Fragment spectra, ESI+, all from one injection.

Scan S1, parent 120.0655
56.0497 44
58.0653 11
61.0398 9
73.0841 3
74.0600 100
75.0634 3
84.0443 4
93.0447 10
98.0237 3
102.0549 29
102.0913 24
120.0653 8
Fragments: 102.0549 C4H8NO2+, 74.0600 C3H8NO+, 56.0497 C3H6N+. Ion C4H10NO3+, likely [M+H]+ of C4H9NO3; structure open. Class: Carboxylic acids and derivatives. Estimated probability 0.97. Retention 0.2 min.
Ranked candidates for C4H9NO3 [M+H]+: 16% threonine, CC(O)C(N)C(=O)O | 84% other

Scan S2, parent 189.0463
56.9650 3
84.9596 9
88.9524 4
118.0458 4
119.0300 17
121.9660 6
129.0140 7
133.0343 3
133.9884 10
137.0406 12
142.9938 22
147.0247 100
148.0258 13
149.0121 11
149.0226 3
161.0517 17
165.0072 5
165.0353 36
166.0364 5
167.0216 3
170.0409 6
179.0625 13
No annotation. Retention 0.3 min.

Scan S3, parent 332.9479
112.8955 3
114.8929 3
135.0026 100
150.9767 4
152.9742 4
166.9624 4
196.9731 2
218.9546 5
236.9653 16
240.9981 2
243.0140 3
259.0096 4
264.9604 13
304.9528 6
No confident match or formula. Retention 0.3 min.

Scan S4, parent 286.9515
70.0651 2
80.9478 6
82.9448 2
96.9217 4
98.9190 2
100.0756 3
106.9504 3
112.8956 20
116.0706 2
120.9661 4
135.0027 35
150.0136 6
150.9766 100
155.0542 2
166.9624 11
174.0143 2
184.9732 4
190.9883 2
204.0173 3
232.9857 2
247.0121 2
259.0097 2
No annotation. Retention 0.3 min.

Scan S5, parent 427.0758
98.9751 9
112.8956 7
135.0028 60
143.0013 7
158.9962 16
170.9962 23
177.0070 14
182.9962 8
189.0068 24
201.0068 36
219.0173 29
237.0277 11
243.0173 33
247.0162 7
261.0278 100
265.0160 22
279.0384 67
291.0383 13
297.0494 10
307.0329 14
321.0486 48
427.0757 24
Unassigned. Retention 0.3 min.

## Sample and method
Source given for the study: built environment
MS platform: Q Exactive
Preparation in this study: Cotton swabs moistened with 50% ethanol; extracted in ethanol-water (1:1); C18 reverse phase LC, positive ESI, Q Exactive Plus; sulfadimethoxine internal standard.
Extract: 50% ethanol
Method: C18 positive ESI Q Exactive Plus
Setting: teaching building
Material: metal surface swab
Surface location: stair_handrail
Title: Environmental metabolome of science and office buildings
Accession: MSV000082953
